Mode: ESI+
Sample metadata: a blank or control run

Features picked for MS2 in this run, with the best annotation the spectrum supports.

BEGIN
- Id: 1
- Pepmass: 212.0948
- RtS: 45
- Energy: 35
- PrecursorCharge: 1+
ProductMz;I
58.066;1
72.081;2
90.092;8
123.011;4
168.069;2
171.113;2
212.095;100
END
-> The ion is C7H18NO4S+.
Candidates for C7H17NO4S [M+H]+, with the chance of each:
  0.30 C[N+](C)(CCO)CCCS(=O)(=O)[O-]
  0.70 none of these

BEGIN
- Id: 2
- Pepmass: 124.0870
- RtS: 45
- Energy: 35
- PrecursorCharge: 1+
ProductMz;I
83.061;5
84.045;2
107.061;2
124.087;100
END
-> Peaks explained: 107.061 C6H7N2+, 83.061 C4H7N2+. The ion is C6H10N3+.

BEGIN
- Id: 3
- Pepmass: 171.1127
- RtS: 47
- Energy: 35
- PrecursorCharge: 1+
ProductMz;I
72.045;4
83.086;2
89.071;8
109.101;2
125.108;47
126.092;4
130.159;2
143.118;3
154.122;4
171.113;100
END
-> The ion is C8H15N2O2+.
Candidates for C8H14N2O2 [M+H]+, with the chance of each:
  0.08 2-methyl-5-propan-2-yl-2,5-dihydropyrazine-3,6-diol, CC1N=C(O)C(C(C)C)N=C1O
  0.05 1,5-diazecane-2,6-dione, O=C1CCCCNC(=O)CCN1
  0.87 none of these

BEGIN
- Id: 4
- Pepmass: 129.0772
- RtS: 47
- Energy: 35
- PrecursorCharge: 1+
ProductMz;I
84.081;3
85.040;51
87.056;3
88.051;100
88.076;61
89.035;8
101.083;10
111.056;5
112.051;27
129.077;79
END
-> The ion is C4H9N4O+.

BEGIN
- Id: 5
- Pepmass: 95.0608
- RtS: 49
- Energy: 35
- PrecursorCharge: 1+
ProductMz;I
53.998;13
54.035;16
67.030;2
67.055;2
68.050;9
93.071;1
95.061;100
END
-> The ion is C5H7N2+.

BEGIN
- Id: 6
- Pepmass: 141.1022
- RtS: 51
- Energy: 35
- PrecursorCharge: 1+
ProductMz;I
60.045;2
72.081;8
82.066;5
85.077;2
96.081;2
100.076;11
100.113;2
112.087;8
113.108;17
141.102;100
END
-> Assigned ions: 113.108 C6H13N2+, 100.076 C5H10NO+, 72.081 C4H10N+. The ion is C7H13N2O+.

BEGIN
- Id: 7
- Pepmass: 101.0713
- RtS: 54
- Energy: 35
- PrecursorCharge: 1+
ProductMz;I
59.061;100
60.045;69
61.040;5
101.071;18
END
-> The ion is C4H9N2O+.

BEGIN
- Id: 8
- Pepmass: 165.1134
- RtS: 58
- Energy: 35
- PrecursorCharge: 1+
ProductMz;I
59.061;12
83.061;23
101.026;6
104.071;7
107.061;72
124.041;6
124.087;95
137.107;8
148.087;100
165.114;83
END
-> The ion is C8H13N4+.

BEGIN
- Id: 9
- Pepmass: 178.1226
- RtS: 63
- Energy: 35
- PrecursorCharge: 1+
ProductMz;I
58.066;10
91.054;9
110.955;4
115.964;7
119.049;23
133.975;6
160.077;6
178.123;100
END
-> The ion is C11H16NO+.
Candidates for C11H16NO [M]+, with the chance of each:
  0.17 (3-formylphenyl)methyl-trimethylazanium, C[N+](C)(C)Cc1cccc(C=O)c1
  0.17 (2-formylphenyl)methyl-trimethylazanium, C[N+](C)(C)Cc1ccccc1C=O
  0.16 trimethyl(phenacyl)azanium, C[N+](C)(C)CC(=O)c1ccccc1
  0.04 (4-formylphenyl)methyl-trimethylazanium, C[N+](C)(C)Cc1ccc(C=O)cc1
  0.46 none of these

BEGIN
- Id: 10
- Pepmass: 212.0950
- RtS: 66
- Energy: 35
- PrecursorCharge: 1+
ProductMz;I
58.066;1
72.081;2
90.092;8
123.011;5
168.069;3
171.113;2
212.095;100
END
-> The ion is C7H18NO4S+. Likely class: Organic sulfonic acids and derivatives.
Candidates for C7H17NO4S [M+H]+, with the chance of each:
  0.30 C[N+](C)(CCO)CCCS(=O)(=O)[O-]
  0.70 none of these

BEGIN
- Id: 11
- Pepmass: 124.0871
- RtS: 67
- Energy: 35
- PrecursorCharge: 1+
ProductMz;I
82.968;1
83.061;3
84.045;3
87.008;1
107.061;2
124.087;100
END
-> The ion is C6H10N3+.

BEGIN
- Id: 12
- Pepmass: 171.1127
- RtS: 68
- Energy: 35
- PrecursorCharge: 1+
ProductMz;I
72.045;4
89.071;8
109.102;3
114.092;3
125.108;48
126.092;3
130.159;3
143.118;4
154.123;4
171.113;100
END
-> The ion is C8H15N2O2+.
Candidates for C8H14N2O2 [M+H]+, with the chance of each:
  0.08 2-methyl-5-propan-2-yl-2,5-dihydropyrazine-3,6-diol, CC1N=C(O)C(C(C)C)N=C1O
  0.05 1,5-diazecane-2,6-dione, O=C1CCCCNC(=O)CCN1
  0.87 none of these

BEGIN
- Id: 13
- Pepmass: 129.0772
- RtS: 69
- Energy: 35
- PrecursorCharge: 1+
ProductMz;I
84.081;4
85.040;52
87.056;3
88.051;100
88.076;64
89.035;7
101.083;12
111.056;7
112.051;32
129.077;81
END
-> Assigned ions: 112.051 C4H6N3O+, 85.040 C3H5N2O+. The ion is C4H9N4O+.

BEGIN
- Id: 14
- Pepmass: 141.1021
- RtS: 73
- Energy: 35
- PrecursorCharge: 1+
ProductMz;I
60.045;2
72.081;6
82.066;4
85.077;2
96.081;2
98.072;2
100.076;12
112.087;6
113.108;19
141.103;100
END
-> Fragment formulas: 113.108 C6H13N2+, 100.076 C5H10NO+. The ion is C7H13N2O+.

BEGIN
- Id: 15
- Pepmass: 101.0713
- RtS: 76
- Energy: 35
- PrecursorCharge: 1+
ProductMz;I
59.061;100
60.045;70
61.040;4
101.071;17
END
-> The ion is C4H9N2O+.

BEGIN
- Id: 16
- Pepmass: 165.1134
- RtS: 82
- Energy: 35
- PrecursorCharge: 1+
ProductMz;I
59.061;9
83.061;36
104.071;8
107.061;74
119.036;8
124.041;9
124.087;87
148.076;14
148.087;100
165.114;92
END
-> The ion is C8H13N4+.

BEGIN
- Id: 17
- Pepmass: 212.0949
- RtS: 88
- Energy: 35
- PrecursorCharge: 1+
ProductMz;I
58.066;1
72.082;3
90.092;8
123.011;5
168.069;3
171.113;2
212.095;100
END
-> The ion is C7H18NO4S+.
Candidates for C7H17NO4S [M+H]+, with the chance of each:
  0.30 C[N+](C)(CCO)CCCS(=O)(=O)[O-]
  0.70 none of these

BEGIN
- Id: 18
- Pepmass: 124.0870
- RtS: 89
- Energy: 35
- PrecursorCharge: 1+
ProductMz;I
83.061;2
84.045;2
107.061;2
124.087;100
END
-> The ion is C6H10N3+.

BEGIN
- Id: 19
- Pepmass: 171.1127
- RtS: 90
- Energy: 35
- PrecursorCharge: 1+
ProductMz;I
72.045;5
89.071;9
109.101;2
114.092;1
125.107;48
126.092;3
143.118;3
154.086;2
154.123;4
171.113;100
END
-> Main product ions: 125.107 C7H13N2+, 89.071 C3H9N2O+, 72.045 C3H6NO+. The ion is C8H15N2O2+.
Candidates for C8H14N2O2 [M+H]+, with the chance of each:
  0.08 2-methyl-5-propan-2-yl-2,5-dihydropyrazine-3,6-diol, CC1N=C(O)C(C(C)C)N=C1O
  0.05 1,5-diazecane-2,6-dione, O=C1CCCCNC(=O)CCN1
  0.87 none of these

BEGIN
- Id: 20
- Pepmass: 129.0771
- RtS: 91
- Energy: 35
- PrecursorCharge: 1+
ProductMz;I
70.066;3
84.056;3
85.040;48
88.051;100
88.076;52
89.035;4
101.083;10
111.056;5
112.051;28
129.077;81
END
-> Assigned ions: 112.051 C4H6N3O+, 85.040 C3H5N2O+. The ion is C4H9N4O+.

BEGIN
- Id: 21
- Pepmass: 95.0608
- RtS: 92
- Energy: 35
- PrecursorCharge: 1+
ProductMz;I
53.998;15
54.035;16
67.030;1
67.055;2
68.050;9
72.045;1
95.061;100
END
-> The ion is C5H7N2+.

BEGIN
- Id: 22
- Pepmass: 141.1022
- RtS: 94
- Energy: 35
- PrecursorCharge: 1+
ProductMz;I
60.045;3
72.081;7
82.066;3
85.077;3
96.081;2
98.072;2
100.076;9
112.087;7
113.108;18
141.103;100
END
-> Fragments: 113.108 C6H13N2+, 100.076 C5H10NO+, 82.066 C5H8N+, 72.081 C4H10N+. The ion is C7H13N2O+.

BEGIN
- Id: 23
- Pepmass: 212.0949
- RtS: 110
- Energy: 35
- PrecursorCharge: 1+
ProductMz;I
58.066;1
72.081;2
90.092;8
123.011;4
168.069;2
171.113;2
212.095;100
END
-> The ion is C7H18NO4S+. Likely class: Organic sulfonic acids and derivatives.
Candidates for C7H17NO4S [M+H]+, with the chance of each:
  0.30 C[N+](C)(CCO)CCCS(=O)(=O)[O-]
  0.70 none of these

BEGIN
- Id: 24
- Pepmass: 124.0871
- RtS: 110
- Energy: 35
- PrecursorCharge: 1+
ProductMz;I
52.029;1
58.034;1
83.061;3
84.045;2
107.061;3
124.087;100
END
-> Assigned ions: 107.061 C6H7N2+, 83.061 C4H7N2+. The ion is C6H10N3+.

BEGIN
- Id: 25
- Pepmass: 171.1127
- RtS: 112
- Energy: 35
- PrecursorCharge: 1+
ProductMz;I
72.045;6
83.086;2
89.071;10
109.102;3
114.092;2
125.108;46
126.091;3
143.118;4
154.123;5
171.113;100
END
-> Peaks explained: 143.118 C7H15N2O+, 126.091 C7H12NO+, 125.108 C7H13N2+, 114.092 C6H12NO+, 89.071 C3H9N2O+, 72.045 C3H6NO+. The ion is C8H15N2O2+.
Candidates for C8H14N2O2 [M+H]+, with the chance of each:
  0.08 2-methyl-5-propan-2-yl-2,5-dihydropyrazine-3,6-diol, CC1N=C(O)C(C(C)C)N=C1O
  0.05 1,5-diazecane-2,6-dione, O=C1CCCCNC(=O)CCN1
  0.87 none of these

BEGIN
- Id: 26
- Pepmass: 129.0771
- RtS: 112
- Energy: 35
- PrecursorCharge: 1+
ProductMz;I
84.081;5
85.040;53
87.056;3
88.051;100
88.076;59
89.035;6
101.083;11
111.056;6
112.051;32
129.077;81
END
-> The ion is C4H9N4O+.

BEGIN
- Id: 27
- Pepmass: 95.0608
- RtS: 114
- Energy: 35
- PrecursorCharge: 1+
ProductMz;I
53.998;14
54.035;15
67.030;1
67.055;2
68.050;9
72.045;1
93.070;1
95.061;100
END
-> The ion is C5H7N2+.

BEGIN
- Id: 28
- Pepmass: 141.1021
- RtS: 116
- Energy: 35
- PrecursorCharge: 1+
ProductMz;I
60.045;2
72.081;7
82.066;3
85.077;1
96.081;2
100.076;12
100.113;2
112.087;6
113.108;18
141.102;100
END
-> Fragments: 113.108 C6H13N2+, 100.076 C5H10NO+, 72.081 C4H10N+. The ion is C7H13N2O+.

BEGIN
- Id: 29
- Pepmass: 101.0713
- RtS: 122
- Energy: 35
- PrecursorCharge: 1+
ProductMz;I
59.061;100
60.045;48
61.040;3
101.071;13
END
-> Main product ions: 60.045 C2H6NO+, 59.061 C2H7N2+. The ion is C4H9N2O+. Likely class: Carboxylic acids and derivatives.

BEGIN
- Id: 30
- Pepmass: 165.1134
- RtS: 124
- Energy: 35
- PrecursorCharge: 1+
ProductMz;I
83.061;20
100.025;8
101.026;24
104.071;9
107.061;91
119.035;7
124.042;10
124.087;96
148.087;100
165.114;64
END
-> The ion is C8H13N4+.

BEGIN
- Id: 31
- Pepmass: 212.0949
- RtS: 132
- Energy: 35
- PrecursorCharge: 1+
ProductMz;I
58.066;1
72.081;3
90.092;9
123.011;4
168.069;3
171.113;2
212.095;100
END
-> Main product ions: 123.011 C3H7O3S+, 90.092 C4H12NO+, 72.081 C4H10N+. The ion is C7H18NO4S+.
Candidates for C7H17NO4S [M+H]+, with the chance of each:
  0.30 C[N+](C)(CCO)CCCS(=O)(=O)[O-]
  0.70 none of these

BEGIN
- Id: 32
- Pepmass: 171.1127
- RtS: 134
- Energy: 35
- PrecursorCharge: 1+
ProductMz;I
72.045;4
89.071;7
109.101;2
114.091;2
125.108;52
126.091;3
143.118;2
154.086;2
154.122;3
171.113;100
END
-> Assigned ions: 125.108 C7H13N2+, 89.071 C3H9N2O+, 72.045 C3H6NO+. The ion is C8H15N2O2+.
Candidates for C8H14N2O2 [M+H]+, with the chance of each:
  0.08 2-methyl-5-propan-2-yl-2,5-dihydropyrazine-3,6-diol, CC1N=C(O)C(C(C)C)N=C1O
  0.05 1,5-diazecane-2,6-dione, O=C1CCCCNC(=O)CCN1
  0.87 none of these

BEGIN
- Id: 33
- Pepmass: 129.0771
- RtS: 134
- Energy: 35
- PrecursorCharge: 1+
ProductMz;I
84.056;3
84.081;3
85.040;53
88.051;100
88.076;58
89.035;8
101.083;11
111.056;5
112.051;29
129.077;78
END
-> Assigned ions: 112.051 C4H6N3O+, 85.040 C3H5N2O+. The ion is C4H9N4O+.

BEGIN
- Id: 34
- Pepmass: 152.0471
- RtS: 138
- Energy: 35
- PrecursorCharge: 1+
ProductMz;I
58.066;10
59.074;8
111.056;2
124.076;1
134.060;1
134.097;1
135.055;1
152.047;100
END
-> The ion is C6H11KNO+. Another ion of the same compound would help confirm this.

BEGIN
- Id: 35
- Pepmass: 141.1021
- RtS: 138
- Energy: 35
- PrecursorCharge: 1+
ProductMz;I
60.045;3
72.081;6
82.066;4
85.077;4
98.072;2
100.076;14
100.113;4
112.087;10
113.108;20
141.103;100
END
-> The ion is C7H13N2O+.

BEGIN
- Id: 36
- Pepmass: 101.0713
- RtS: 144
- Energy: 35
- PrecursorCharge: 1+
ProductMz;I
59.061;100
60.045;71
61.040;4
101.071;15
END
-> The ion is C4H9N2O+.

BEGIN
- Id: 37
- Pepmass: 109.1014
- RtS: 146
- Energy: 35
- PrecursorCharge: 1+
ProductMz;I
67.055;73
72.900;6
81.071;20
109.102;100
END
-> The ion is C8H13+. May be an in-source fragment.

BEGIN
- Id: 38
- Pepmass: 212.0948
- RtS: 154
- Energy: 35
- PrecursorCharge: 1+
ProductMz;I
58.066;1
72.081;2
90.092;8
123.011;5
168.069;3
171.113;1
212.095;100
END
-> The ion is C7H18NO4S+. Likely class: Organic sulfonic acids and derivatives.
Candidates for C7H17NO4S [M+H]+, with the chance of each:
  0.30 C[N+](C)(CCO)CCCS(=O)(=O)[O-]
  0.70 none of these
